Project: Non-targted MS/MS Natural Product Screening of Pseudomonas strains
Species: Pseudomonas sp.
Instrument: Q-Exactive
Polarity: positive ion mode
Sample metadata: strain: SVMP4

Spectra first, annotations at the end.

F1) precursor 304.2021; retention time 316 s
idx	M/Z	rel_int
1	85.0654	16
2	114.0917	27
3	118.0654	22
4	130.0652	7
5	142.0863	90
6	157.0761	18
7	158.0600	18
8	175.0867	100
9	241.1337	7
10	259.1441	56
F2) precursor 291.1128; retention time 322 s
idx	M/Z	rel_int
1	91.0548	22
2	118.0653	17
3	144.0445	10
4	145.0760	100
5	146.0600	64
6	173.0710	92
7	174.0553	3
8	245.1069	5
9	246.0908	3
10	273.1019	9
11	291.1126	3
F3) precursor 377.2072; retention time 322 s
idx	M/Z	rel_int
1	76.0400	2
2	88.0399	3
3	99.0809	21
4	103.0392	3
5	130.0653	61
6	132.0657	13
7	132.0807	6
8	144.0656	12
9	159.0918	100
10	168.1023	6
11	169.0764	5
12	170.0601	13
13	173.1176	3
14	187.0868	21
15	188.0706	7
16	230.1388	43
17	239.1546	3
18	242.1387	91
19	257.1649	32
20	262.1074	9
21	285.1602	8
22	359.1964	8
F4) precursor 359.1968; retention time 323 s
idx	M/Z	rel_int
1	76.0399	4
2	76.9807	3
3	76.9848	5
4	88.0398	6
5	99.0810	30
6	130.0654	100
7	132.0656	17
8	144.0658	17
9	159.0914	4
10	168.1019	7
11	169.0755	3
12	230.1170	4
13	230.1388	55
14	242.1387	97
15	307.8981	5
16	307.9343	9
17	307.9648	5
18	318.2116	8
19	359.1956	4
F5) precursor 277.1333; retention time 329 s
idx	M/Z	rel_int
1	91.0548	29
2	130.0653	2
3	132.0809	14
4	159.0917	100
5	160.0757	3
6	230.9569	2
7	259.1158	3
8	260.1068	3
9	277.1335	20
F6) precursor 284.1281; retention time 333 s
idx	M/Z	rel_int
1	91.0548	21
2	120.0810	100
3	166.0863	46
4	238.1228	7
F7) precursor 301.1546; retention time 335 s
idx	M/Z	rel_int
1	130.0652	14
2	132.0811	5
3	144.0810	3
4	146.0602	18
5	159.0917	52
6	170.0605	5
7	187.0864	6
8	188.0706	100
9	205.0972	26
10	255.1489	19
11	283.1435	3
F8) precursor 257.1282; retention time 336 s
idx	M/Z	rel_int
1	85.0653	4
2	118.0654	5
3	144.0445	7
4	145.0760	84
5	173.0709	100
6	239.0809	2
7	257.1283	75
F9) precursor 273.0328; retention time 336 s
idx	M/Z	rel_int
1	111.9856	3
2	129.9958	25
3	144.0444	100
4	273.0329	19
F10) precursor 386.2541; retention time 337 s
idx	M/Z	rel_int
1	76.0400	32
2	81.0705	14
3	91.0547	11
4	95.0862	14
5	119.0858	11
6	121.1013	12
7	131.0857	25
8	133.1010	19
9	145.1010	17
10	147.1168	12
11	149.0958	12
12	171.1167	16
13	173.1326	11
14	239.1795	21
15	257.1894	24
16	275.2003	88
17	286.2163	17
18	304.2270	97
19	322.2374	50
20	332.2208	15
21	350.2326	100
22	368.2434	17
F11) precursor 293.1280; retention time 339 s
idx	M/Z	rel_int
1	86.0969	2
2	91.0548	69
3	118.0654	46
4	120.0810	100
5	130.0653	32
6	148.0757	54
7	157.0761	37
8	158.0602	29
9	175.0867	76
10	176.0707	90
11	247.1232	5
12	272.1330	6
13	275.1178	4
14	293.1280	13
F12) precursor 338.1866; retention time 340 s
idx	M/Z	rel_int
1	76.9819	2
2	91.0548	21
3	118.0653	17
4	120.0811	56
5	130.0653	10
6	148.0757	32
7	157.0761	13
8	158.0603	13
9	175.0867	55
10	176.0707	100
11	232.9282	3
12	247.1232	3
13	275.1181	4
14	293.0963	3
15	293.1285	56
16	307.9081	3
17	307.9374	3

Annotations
F1 (304.2021): C17H26N3O2+ fits the precursor and fragments; [M+H]+ of C17H25N3O2. Structure not assigned.
Peak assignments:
259.1441 = C15H19N2O2+ (loss of C2H7N)
241.1337 = C15H17N2O+ (loss of C2H9NO)
175.0867 = C10H11N2O+ (loss of C7H15NO)
158.0600 = C10H8NO+ (loss of C7H18N2O)
157.0761 = C10H9N2+ (loss of C7H17NO2)
142.0863 = C7H12NO2+ (loss of C10H14N2)
130.0652 = C9H8N+ (loss of C8H18N2O2)
118.0654 = C8H8N+ (loss of C9H18N2O2)
114.0917 = C6H12NO+ (loss of C11H14N2O)
85.0654 = C5H9O+
F2 (291.1128): The ion is C18H15N2O2+.
Peak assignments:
291.1126 = C18H15N2O2+ (precursor)
273.1019 = C18H13N2O+ (loss of H2O)
245.1069 = C17H13N2+ (loss of CH2O2)
173.0710 = C10H9N2O+ (loss of C8H6O)
146.0600 = C9H8NO+ (loss of C9H7NO)
145.0760 = C9H9N2+ (loss of C9H6O2)
144.0445 = C9H6NO+ (loss of C9H9NO)
118.0653 = C8H8N+ (loss of C10H7NO2)
91.0548 = C7H7+
F3 (377.2072): Likely formula C20H28N2O5 ([M+H]+, ion C20H29N2O5+). Likely class: Carboxylic acids and derivatives.
Structure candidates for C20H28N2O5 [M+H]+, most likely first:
CCCCCC(=O)NC(Cc1c[nH]c2ccccc12)C(=O)OCC(O)CO (in silico) 0.13
CC(C)CCC(=O)NC(Cc1c[nH]c2ccccc12)C(=O)OCC(O)CO (in silico) 0.04
none of these 0.83
Peak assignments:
359.1964 = C20H27N2O4+ (loss of H2O)
285.1602 = C17H21N2O2+ (loss of C3H8O3)
262.1074 = C14H16NO4+ (loss of C6H13NO)
257.1649 = C16H21N2O+ (loss of C4H8O4)
242.1387 = C12H20NO4+ (loss of C8H9NO)
230.1388 = C11H20NO4+ (loss of C9H9NO)
188.0706 = C11H10NO2+ (loss of C9H19NO3)
187.0868 = C11H11N2O+ (loss of C9H18O4)
170.0601 = C11H8NO+
169.0764 = C11H9N2+
168.1023 = C9H14NO2+
159.0918 = C10H11N2+
144.0656 = C6H10NO3+
132.0807 = C9H10N+
132.0657 = C5H10NO3+
130.0653 = C9H8N+
99.0809 = C6H11O+
F4 (359.1968): Likely formula C20H26N2O4 ([M+H]+, ion C20H27N2O4+).
Structure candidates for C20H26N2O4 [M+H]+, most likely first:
CCOC(=O)CN1CCC(C2(c3cc4ccccc4[nH]3)OCCO2)CC1 0.24
COC12CCC(OCC(=O)O)CC1N(Cc1cc3ccccc3[nH]1)CC2 0.08
none of these 0.68
Peak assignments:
359.1956 = C20H27N2O4+ (precursor)
242.1387 = C12H20NO4+ (loss of C8H7N)
230.1388 = C11H20NO4+ (loss of C9H7N)
230.1170 = C14H16NO2+ (loss of C6H11NO2)
168.1019 = C9H14NO2+ (loss of C11H13NO2)
159.0914 = C10H11N2+
144.0658 = C6H10NO3+
132.0656 = C5H10NO3+
130.0654 = C9H8N+
99.0810 = C6H11O+
88.0398 = C3H6NO2+
F5 (277.1333): The ion is C18H17N2O+.
Peak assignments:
277.1335 = C18H17N2O+ (precursor)
159.0917 = C10H11N2+ (loss of C8H6O)
132.0809 = C9H10N+ (loss of C9H7NO)
91.0548 = C7H7+ (loss of C11H10N2O)
F6 (284.1281): Level 2: C17H17NO3 | [M+H]+ | O=C(Cc1ccccc1)NC(Cc1ccccc1)C(=O)O. Compound class: Organic acids and derivatives > Carboxylic acids and derivatives.
Peak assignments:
238.1228 = C16H16NO+ (loss of CH2O2)
166.0863 = C9H12NO2+ (piece *NC(Cc1ccccc1)C(=O)O)
120.0810 = C8H10N+ phenylalanine immonium
91.0548 = C7H7+ benzyl/tropylium
F7 (301.1546): Likely formula C17H20N2O3 ([M+H]+, ion C17H21N2O3+). Likely class: Carboxylic acids and derivatives.
Peak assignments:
255.1489 = C16H19N2O+ (loss of CH2O2)
205.0972 = C11H13N2O2+ (loss of C6H8O)
188.0706 = C11H10NO2+ (loss of C6H11NO)
187.0864 = C11H11N2O+ (loss of C6H10O2)
170.0605 = C11H8NO+ (loss of C6H13NO2)
159.0917 = C10H11N2+ (loss of C7H10O3)
146.0602 = C9H8NO+ (loss of C8H13NO2)
132.0811 = C9H10N+ (loss of C8H11NO3)
130.0652 = C9H8N+ (loss of C8H13NO3)
F8 (257.1282): The ion is C15H17N2O2+.
Peak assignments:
257.1283 = C15H17N2O2+ (precursor)
173.0709 = C10H9N2O+ (loss of C5H8O)
145.0760 = C9H9N2+ (loss of C6H8O2)
144.0445 = C9H6NO+ (loss of C6H11NO)
118.0654 = C8H8N+ (loss of C7H9NO2)
85.0653 = C5H9O+ (loss of C10H8N2O)
F9 (273.0328): The ion is C13H9N2O3S+. Likely class: Indoles and derivatives.
Peak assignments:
273.0329 = C13H9N2O3S+ (precursor)
144.0444 = C9H6NO+ (loss of C4H3NO2S)
129.9958 = C4H4NO2S+ (loss of C9H5NO)
F10 (386.2541): Likely formula C20H35NO6 ([M+H]+, ion C20H36NO6+). Likely class: Carboxylic acids and derivatives.
Peak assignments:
368.2434 = C20H34NO5+ (loss of H2O)
350.2326 = C20H32NO4+ (loss of 2 H2O)
322.2374 = C19H32NO3+ (loss of CH2O2 + H2O)
304.2270 = C19H30NO2+ (loss of CH6O4)
286.2163 = C19H28NO+ (loss of CH8O5)
275.2003 = C18H27O2+ (loss of C2H9NO4)
257.1894 = C18H25O+ (loss of C2H11NO5)
239.1795 = C18H23+ (loss of C2H13NO6)
173.1326 = C13H17+
171.1167 = C13H15+
149.0958 = C10H13O+
147.1168 = C11H15+
145.1010 = C11H13+
133.1010 = C10H13+
131.0857 = C10H11+
121.1013 = C9H13+
119.0858 = C9H11+
95.0862 = C7H11+
91.0547 = C7H7+
81.0705 = C6H9+
76.0400 = C2H6NO2+
F11 (293.1280): Likely formula C18H16N2O2 ([M+H]+, ion C18H17N2O2+).
Peak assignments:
293.1280 = C18H17N2O2+ (precursor)
247.1232 = C17H15N2+ (loss of CH2O2)
176.0707 = C10H10NO2+ (loss of C8H7N)
175.0867 = C10H11N2O+ (loss of C8H6O)
158.0602 = C10H8NO+ (loss of C8H9NO)
157.0761 = C10H9N2+ (loss of C8H8O2)
148.0757 = C9H10NO+ (loss of C9H7NO)
130.0653 = C9H8N+ (loss of C9H9NO2)
120.0810 = C8H10N+ (loss of C10H7NO2)
118.0654 = C8H8N+ (loss of C10H9NO2)
91.0548 = C7H7+
F12 (338.1866): The ion is C20H24N3O2+.
Peak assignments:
293.1285 = C18H17N2O2+ (loss of C2H7N)
275.1181 = C18H15N2O+ (loss of C2H9NO)
176.0707 = C10H10NO2+ (loss of C10H14N2)
175.0867 = C10H11N2O+ (loss of C10H13NO)
158.0603 = C10H8NO+ (loss of C10H16N2O)
157.0761 = C10H9N2+ (loss of C10H15NO2)
148.0757 = C9H10NO+ (loss of C11H14N2O)
130.0653 = C9H8N+
120.0811 = C8H10N+
118.0653 = C8H8N+
91.0548 = C7H7+
